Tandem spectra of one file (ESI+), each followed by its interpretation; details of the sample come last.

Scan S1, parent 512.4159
(71.086, 6)(C5H11+) (89.060, 100)(C4H9O2+) (133.086, 53)(C6H13O3+) (177.112, 7) (327.201, 74)(C14H31O8+) (378.134, 11) (495.383, 7) (512.414, 13)(C26H58NO8+ (precursor))
Identity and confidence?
Likely formula C26H54O8 ([M+NH4]+, ion C26H58NO8+). Class: Organooxygen compounds. It comes off at 8.3 min.
Possible structures for C26H54O8 [M+NH4]+ (probability): Dodecylheptaglycol, CCCCCCCCCCCCOCCOCCOCCOCCOCCOCCOCCO: 0.30; CCCCCCCCCCC(C)OCCOCCOCCOCCOCCOCCOCCO (in silico): 0.05; other: 0.65

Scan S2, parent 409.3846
(69.071, 25)(C5H9+) (81.071, 40)(C6H9+) (83.086, 8)(C6H11+) (89.061, 8) (93.071, 8)(C7H9+) (95.086, 100)(C7H11+) (107.086, 28)(C8H11+) (109.102, 82)(C8H13+)
(111.117, 7)(C8H15+) (119.086, 9)(C9H11+) (121.102, 35) (123.117, 40)(C9H15+) (133.102, 10)(C10H13+) (135.117, 19)(C10H15+) (137.133, 27)(C10H17+) (147.117, 8)(C11H15+)
(149.134, 33)(C11H17+) (161.133, 10)(C12H17+) (163.149, 33)(C12H19+) (177.165, 10)(C13H21+) (189.164, 7)(C14H21+) (191.180, 24)(C14H23+) (203.181, 7)(C15H23+) (219.211, 25)(C16H27+)
(245.227, 7)(C18H29+) (271.243, 9)(C20H31+) (378.089, 11) (409.385, 78)(C30H49+ (precursor))
What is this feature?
Composition C30H49+; not identified further. It comes off at 8.3 min.

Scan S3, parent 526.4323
(57.071, 2) (89.060, 100) (91.979, 5) (133.086, 44) (177.113, 10) (327.202, 53)(C14H31O8+) (486.039, 3) (509.403, 3)
(526.432, 11)(C27H60NO8+ (precursor))
What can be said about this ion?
Likely formula C27H56O8 ([M+NH4]+, ion C27H60NO8+). Class: Organooxygen compounds. It comes off at 8.2 min.
Possible structures for C27H56O8 [M+NH4]+ (probability): CCCCCCCCCCCCCOCCOCCOCCOCCOCCOCCOCCO: 0.19; CCCCCCCCCCCC(C)OCCOCCOCCOCCOCCOCCOCCO (in silico): 0.10; other: 0.71

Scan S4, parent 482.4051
(51.914, 3) (64.950, 3) (89.061, 100) (129.018, 4) (133.086, 39) (144.997, 5) (177.114, 6) (190.238, 4)
(283.177, 75)(C12H27O7+) (369.046, 4) (465.379, 5)(C25H53O7+ loss of NH3) (482.403, 5)(C25H56NO7+ (precursor))
What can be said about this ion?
Likely formula C25H52O7 ([M+NH4]+, ion C25H56NO7+). Class: Organooxygen compounds. It comes off at 8.3 min.
Possible structures for C25H52O7 [M+NH4]+ (probability): CCCCCCCCCCCCCOCCOCCOCCOCCOCCOCCO: 0.28; CCCCCCCCCCCC(C)OCCOCCOCCOCCOCCOCCO (in silico): 0.06; other: 0.66

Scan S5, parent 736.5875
(57.071, 9)(C4H9+) (69.071, 16)(C5H9+) (71.087, 11)(C5H11+) (81.071, 42)(C6H9+) (83.086, 10)(C6H11+) (85.102, 5)(C6H13+) (93.071, 10)(C7H9+) (95.086, 20)(C7H11+)
(97.102, 6)(C7H13+) (105.070, 5)(C8H9+) (107.086, 6)(C8H11+) (109.065, 31)(C7H9O+) (109.101, 34)(C8H13+) (119.086, 7)(C9H11+) (121.101, 16) (123.117, 6)(C9H15+)
(133.101, 8)(C10H13+) (135.117, 26)(C10H15+) (147.117, 36)(C11H15+) (149.132, 7)(C11H17+) (161.133, 32)(C12H17+) (175.148, 19)(C13H19+) (243.210, 6) (305.174, 6)(C18H25O4+)
(323.185, 6) (378.107, 11) (378.149, 10) (397.384, 100)(C29H49+)
Which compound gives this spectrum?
Likely formula C47H74O5 ([M+NH4]+, ion C47H78NO5+). Class: Steroids and steroid derivatives. It comes off at 8.2 min.

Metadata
Source: Bruguiera cylindrica
Acquired on: Q Exactive
Preparation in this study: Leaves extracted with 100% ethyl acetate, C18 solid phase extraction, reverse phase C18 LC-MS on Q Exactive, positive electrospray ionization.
Study design: A toy ecometabolomics dataset of leaf extracts from many tropical plant species, each species sampled once or twice. It was built for a workshop on synthesising plant metabolomics with biodiversity and ecology. There is no treatment contrast.
Method: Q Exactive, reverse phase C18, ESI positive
Extract: ethyl acetate (100%)
Material: leaves
Dataset: sdiv ecometabolomics toydataset
